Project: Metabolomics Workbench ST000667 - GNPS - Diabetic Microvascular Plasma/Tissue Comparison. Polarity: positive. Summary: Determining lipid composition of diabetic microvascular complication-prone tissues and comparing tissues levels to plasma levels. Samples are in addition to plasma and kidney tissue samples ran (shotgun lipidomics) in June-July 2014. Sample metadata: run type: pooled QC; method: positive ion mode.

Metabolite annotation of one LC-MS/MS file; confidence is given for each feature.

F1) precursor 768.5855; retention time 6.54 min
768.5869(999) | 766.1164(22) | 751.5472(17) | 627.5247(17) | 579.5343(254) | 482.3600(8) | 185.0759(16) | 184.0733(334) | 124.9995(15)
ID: Level 3: PC O-36:4 | C44H82NO7P | [M+H]+.
Annotated peaks: 124.9995 C2H6O4P+; 184.0733 C5H15NO4P+; 579.5343 C37H71O4+; 768.5869 C44H83NO7P+ precursor

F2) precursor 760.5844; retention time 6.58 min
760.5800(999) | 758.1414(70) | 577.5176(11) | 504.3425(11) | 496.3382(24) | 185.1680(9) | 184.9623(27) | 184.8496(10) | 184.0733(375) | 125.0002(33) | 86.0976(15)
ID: Level 3: PC 34:1 | C42H82NO8P | [M+H]+. Sum composition; the individual chains are not resolved.
Annotated peaks: 125.0002 C2H6O4P+; 184.0733 C5H15NO4P+; 496.3382 C24H51NO7P+; 760.5800 C42H83NO8P+ precursor

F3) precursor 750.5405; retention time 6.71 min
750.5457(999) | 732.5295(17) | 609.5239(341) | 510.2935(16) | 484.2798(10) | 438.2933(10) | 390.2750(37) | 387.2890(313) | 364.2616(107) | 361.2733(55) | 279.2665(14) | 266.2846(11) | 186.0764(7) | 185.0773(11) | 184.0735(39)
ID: The ion is C43H77NO7P+. Likely class: Glycerophospholipids.
Annotated peaks: 184.0735 C5H15NO4P+; 361.2733 C23H37O3+; 387.2890 C25H39O3+; 390.2750 C20H41NO4P+; 609.5239 C41H69O3+; 732.5295 C43H75NO6P+; 750.5457 C43H77NO7P+ precursor

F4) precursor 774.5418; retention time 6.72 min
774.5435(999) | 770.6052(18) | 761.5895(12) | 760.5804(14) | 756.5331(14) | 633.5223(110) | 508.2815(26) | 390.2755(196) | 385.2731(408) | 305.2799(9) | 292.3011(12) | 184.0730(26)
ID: The ion is C45H77NO7P+. Likely class: Glycerophospholipids.
Annotated peaks: 184.0730 C5H15NO4P+; 390.2755 C20H41NO4P+; 508.2815 C27H43NO6P+; 774.5435 C45H77NO7P+ precursor

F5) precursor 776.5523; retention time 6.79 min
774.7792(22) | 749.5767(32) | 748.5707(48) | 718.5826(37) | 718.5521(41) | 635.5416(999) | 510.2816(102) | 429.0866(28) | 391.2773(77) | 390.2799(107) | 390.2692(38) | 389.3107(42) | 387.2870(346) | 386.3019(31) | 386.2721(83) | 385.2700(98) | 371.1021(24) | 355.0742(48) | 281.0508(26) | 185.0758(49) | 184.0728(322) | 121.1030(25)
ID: The ion is C45H79NO7P+. Likely class: Glycerophospholipids.
Annotated peaks: 184.0728 C5H15NO4P+; 385.2700 C18H42O6P+; 390.2799 C27H36NO+; 635.5416 C43H71O3+; 718.5521 C43H77NO5P+

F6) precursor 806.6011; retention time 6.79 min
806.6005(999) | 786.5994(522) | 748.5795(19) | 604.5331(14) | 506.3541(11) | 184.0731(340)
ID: The ion is best explained as C47H85NO7P+.
Annotated peaks: 184.0731 C5H15NO4P+; 806.6005 C47H85NO7P+ precursor

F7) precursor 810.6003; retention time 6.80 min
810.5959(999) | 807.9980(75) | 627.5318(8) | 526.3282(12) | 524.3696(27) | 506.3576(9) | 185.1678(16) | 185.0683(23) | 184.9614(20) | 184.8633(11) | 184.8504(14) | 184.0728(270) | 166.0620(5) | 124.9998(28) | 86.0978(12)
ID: [M+H]+ of PC 38:4, C46H84NO8P (rule-based lipid annotation). Only the total of carbons and double bonds is known.
Annotated peaks: 124.9998 C2H6O4P+; 184.0728 C5H15NO4P+; 524.3696 C26H55NO7P+; 526.3282 C28H49NO6P+; 810.5959 C46H85NO8P+ precursor

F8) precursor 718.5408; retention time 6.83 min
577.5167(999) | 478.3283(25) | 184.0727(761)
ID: The ion is C39H77NO8P+. Likely class: Glycerophospholipids.
Annotated peaks: 184.0727 C5H15NO4P+; 577.5167 C37H69O4+

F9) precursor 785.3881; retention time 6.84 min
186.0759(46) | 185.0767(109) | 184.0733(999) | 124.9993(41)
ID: Not annotated.

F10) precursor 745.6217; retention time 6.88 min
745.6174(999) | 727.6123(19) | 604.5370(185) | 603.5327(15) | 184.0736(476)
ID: Fragments are those of a sphingomyelin. Mass fits SM 37:1;O2, C42H85N2O6P, as [M+H]+. Sum composition; the individual chains are not resolved.
Annotated peaks: 184.0736 C5H15NO4P+; 745.6174 C42H86N2O6P+ precursor

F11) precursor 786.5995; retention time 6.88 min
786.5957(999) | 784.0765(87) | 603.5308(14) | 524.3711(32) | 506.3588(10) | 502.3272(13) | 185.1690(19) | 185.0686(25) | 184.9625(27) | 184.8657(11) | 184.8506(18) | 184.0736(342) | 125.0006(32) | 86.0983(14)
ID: PC 36:2, C44H84NO8P, [M+H]+; phosphatidylcholine by its class-specific fragments.
Annotated peaks: 125.0006 C2H6O4P+; 184.0736 C5H15NO4P+; 524.3711 C26H55NO7P+; 786.5957 C44H85NO8P+ precursor

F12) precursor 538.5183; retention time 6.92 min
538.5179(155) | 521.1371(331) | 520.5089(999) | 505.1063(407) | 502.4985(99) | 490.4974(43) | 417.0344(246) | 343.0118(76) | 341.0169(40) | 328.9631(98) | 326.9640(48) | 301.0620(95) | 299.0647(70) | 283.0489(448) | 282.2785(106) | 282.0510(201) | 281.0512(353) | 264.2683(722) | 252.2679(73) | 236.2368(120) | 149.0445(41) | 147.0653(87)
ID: Lipid: Cer 18:1;O2/16:0 (C34H67NO3, [M+H]+). Double-bond positions are not determined.
Annotated peaks: 236.2368 C16H30N+; 252.2679 C17H34N+; 264.2683 C18H34N+; 282.2785 C18H36NO+; 490.4974 C33H64NO+; 502.4985 C34H64NO+; 520.5089 C34H66NO2+; 538.5179 C34H68NO3+ precursor

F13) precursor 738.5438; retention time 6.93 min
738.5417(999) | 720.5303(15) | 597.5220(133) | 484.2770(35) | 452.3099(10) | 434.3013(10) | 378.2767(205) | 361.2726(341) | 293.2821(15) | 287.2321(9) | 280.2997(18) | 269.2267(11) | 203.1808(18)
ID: Likely formula C42H76NO7P ([M+H]+, ion C42H77NO7P+). Likely class: Glycerophospholipids.
Annotated peaks: 203.1808 C15H23+; 280.2997 C19H38N+; 361.2726 C23H37O3+; 378.2767 C19H41NO4P+; 597.5220 C40H69O3+; 720.5303 C42H75NO6P+; 738.5417 C42H77NO7P+ precursor

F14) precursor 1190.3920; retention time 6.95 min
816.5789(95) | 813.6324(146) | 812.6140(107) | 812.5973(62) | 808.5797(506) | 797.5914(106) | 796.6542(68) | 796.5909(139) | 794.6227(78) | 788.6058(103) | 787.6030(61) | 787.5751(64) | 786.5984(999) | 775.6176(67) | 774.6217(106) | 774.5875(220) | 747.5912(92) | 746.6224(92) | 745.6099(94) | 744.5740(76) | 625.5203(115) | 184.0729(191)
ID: No annotation.

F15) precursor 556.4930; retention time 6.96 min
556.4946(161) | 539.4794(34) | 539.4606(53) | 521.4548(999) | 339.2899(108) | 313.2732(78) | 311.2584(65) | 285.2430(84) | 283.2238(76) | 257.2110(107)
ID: Likely formula C33H62O5 ([M+NH4]+, ion C33H66NO5+). Likely class: Glycerolipids.
Annotated peaks: 257.2110 C15H29O3+; 285.2430 C17H33O3+; 311.2584 C19H35O3+; 313.2732 C19H37O3+; 339.2899 C21H39O3+; 521.4548 C33H61O4+; 556.4946 C33H66NO5+ precursor

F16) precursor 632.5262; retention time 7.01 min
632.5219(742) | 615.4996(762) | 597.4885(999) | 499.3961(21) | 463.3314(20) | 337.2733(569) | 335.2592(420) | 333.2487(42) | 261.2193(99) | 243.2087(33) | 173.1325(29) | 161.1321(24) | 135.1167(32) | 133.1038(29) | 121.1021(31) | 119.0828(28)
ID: DG 18:2_18:3, C39H66O5, [M+NH4]+; diacylglycerol by its class-specific fragments.
Annotated peaks: 335.2592 C21H35O3+; 337.2733 C21H37O3+; 597.4885 C39H65O4+; 615.4996 C39H67O5+; 632.5219 C39H70NO5+ precursor

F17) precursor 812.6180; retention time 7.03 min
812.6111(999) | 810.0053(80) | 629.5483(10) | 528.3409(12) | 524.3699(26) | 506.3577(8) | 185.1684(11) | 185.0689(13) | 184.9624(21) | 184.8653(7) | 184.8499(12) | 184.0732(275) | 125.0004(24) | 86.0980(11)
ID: Fragments are those of a phosphatidylcholine. Mass fits PC 38:3, C46H86NO8P, as [M+H]+.
Annotated peaks: 125.0004 C2H6O4P+; 184.0732 C5H15NO4P+; 524.3699 C26H55NO7P+; 812.6111 C46H87NO8P+ precursor

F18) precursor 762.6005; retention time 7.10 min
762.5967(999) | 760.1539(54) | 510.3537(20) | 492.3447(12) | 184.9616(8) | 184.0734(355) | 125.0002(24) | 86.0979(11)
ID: phosphatidylcholine; PC 34:0; C42H84NO8P; [M+H]+.
Annotated peaks: 125.0002 C2H6O4P+; 184.0734 C5H15NO4P+; 510.3537 C25H53NO7P+; 762.5967 C42H85NO8P+ precursor

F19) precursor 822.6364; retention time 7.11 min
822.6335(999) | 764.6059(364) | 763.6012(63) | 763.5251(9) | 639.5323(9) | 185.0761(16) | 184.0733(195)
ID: Level 3: PC O-40:5 | C48H88NO7P | [M+H]+. Sum composition; the individual chains are not resolved.
Annotated peaks: 184.0733 C5H15NO4P+; 763.6012 C46H84O6P+; 764.6059 C46H85O6P+•; 822.6335 C48H89NO7P+ precursor

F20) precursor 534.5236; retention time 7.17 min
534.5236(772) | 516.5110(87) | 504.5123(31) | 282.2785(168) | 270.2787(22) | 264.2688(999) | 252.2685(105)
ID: The ion is C35H68NO2+.
Annotated peaks: 252.2685 C17H34N+; 264.2688 C18H34N+; 282.2785 C18H36NO+; 516.5110 C35H66NO+; 534.5236 C35H68NO2+ precursor
